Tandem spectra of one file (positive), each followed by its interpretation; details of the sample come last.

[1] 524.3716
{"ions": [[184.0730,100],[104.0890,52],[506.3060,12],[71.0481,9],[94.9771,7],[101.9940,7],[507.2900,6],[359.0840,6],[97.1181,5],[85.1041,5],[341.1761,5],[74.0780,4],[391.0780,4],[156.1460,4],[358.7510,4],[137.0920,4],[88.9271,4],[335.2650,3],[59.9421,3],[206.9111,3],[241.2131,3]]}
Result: The ion is C26H55NO7P+. Class: Glycerophospholipids. (p = 0.97). Retention time: 2923 s.
Peak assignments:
- 71.0481: C4H7O+
- 184.0730: C5H15NO4P+

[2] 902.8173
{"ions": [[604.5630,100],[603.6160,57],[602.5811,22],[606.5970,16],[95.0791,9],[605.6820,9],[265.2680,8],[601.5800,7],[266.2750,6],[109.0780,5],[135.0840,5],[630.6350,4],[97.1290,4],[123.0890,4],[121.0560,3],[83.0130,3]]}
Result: The ion is C57H108NO6+. (p = 0.92). Retention time: 2657 s.
Peak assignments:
- 604.5630: C39H74NO3+

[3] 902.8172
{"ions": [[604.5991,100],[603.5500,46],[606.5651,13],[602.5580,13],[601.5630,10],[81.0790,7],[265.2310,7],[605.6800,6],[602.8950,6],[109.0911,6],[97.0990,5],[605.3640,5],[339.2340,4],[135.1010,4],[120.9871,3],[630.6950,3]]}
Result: The ion is C57H108NO6+. (p = 0.94). Retention time: 2710 s.
Peak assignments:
- 604.5991: C40H78NO2+

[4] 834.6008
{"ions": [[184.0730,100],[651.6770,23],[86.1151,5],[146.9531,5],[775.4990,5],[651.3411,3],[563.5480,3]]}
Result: PC 40:6, C48H84NO8P, [M+H]+; phosphatidylcholine by its class-specific fragments. Retention time: 2905 s.
Peak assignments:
- 184.0730: C5H15NO4P+

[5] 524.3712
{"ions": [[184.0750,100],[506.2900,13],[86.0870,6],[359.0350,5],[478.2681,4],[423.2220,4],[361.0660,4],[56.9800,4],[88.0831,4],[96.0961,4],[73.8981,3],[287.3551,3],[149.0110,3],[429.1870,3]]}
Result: The ion is C26H55NO7P+. (p = 0.98). Retention time: 2959 s.
Peak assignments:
- 184.0750: C12H10NO+

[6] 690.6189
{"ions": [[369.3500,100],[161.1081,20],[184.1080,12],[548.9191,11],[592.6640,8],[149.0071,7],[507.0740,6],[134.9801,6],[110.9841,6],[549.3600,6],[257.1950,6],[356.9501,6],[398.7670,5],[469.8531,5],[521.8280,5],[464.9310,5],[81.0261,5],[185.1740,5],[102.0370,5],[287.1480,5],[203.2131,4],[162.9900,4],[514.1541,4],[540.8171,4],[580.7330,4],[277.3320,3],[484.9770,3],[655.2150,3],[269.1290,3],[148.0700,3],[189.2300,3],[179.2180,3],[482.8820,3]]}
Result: Lipid: CE 20:4 (C47H76O2, [M+NH4]+). Retention time: 2919 s.
Peak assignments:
- 369.3500: C27H45+

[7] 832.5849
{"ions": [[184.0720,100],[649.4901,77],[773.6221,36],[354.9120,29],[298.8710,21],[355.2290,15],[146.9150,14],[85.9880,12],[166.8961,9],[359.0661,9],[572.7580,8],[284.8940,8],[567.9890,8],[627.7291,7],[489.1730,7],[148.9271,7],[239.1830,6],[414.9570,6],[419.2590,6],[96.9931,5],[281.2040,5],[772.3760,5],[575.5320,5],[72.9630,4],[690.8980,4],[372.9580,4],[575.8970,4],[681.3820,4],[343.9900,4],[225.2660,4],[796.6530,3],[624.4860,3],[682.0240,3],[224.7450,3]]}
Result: Lipid: PC 40:7 (C48H82NO8P, [M+H]+). Retention time: 2946 s.
Peak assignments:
- 85.9880: C2NO3+
- 184.0720: C5H15NO4P+
- 355.2290: C26H29N+•
- 359.0661: C18H16O6P+

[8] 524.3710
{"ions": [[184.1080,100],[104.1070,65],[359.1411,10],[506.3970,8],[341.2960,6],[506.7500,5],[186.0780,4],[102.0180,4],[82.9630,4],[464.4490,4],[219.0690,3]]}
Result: The ion is C26H55NO7P+. (p = 0.97). Retention time: 2839 s.
Peak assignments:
- 104.1070: C5H14NO+

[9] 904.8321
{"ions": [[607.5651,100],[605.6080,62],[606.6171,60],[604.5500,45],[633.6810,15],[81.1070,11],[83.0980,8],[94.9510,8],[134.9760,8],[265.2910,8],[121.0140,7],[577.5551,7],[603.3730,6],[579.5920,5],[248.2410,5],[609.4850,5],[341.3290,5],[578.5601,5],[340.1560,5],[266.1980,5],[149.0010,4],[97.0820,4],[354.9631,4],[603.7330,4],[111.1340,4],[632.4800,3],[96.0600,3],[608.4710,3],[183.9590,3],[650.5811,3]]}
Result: The ion is C57H110NO6+. Class: Glycerolipids. (p = 0.97). Retention time: 2706 s.
Peak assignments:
- 577.5551: C38H73O3+
- 604.5500: C35H74NO6+
- 606.6171: C40H80NO2+
- 607.5651: C39H75O4+

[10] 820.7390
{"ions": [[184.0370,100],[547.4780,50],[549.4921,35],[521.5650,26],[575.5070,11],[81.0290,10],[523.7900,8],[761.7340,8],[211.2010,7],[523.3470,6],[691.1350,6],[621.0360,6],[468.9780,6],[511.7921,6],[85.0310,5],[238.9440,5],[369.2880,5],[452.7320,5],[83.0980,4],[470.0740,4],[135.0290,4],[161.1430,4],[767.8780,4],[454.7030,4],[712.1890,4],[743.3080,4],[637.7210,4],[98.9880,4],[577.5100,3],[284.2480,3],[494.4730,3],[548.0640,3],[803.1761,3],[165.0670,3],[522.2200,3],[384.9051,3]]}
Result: The ion is C51H98NO6+. (p = 0.94). Retention time: 2744 s.
Peak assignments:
- 135.0290: C4H7O5+
- 184.0370: C8H8O5+•
- 521.5650: C36H73O+
- 761.7340: C50H97O4+

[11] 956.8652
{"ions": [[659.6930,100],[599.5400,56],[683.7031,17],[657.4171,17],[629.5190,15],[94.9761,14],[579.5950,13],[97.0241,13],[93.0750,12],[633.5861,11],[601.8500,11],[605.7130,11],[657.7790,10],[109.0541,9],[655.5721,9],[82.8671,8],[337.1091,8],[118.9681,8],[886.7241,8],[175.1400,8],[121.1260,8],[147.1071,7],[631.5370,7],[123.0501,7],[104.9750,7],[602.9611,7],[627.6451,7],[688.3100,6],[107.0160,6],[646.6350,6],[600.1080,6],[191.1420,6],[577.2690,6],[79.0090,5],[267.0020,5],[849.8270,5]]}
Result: The ion is C61H114NO6+. (p = 0.96). Retention time: 2705 s.
Peak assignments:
- 191.1420: C13H19O+
- 599.5400: C40H71O3+
- 683.7031: C48H91O+

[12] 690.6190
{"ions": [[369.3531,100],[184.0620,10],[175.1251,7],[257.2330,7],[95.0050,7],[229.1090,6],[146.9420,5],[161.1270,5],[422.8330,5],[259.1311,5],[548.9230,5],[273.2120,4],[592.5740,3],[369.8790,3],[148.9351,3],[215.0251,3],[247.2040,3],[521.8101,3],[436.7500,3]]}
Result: Fragments are those of a cholesteryl ester. Mass fits CE 20:4, C47H76O2, as [M+NH4]+. Retention time: 2795 s.

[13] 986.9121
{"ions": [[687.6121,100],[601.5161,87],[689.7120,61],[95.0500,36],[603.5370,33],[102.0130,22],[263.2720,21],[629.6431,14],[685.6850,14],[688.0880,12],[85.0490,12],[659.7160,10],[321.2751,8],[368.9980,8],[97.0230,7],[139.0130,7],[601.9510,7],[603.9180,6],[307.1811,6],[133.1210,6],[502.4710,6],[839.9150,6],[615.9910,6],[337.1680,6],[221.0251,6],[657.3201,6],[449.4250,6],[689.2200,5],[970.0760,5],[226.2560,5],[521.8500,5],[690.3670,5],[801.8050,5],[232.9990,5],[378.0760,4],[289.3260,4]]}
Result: The ion is C63H120NO6+. (p = 0.99). Retention time: 2815 s.
Peak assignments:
- 133.1210: C7H17O2+
- 263.2720: C19H35+
- 601.5161: C39H69O4+
- 685.6850: C47H89O2+
- 687.6121: C44H81NO4+•
- 801.8050: C54H105O3+

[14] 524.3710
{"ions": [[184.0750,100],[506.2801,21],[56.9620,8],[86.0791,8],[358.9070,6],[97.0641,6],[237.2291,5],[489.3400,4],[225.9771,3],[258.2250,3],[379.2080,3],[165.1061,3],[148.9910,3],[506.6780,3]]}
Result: The ion is C26H55NO7P+. (p = 0.98). Retention time: 2947 s.
Peak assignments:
- 97.0641: C6H9O+
- 184.0750: C12H10NO+

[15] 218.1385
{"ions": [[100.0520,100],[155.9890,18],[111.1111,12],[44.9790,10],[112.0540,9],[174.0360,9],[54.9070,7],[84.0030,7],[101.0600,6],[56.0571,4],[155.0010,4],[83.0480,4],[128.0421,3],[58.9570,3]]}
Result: The ion is C10H20NO4+. (p = 0.97). Retention time: 2877 s.
Peak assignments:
- 83.0480: C5H7O+
- 101.0600: C5H9O2+

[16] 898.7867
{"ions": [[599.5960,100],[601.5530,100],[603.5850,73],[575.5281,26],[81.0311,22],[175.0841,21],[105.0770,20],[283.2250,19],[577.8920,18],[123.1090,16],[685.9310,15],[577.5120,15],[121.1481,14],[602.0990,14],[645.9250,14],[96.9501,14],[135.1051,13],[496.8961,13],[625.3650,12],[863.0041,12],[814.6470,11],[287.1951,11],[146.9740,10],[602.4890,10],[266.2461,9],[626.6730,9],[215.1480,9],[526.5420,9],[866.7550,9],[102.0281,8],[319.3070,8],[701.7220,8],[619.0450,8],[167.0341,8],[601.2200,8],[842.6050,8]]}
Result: The ion is C57H104NO6+. (p = 0.98). Retention time: 2816 s.
Peak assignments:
- 167.0341: C8H7O4+
- 266.2461: C17H32NO+
- 283.2250: C17H31O3+
- 599.5960: C38H79O4+
- 601.5530: C40H73O3+
- 602.4890: C38H66O5+•
- 603.5850: C44H75+
- 866.7550: C56H100NO5+

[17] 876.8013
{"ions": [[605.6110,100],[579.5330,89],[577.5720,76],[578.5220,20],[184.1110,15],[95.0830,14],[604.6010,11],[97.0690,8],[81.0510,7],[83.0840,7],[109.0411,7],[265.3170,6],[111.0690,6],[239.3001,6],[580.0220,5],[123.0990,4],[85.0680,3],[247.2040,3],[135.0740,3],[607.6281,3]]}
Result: The ion is C55H106NO6+. Class: Glycerolipids. (p = 0.93). Retention time: 2730 s.
Peak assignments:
- 184.1110: C13H14N+
- 579.5330: C37H71O4+
- 604.6010: C40H78NO2+

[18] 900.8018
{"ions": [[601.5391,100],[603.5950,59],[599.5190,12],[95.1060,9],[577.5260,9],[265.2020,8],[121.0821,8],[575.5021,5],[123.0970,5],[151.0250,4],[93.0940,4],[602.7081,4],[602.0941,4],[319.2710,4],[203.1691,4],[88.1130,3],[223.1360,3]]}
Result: The ion is C57H106NO6+. (p = 0.92). Retention time: 2797 s.
Peak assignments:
- 575.5021: C37H67O4+
- 601.5391: C36H73O6+

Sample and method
Source: Homo sapiens
Acquired on: Orbitrap Eclipse
Method: MS/MS in quadrupole linear ion trap
Material: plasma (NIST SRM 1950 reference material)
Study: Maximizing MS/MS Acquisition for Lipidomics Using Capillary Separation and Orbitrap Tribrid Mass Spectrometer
Keywords: lipidomics, nanoLC, tribrid instrument
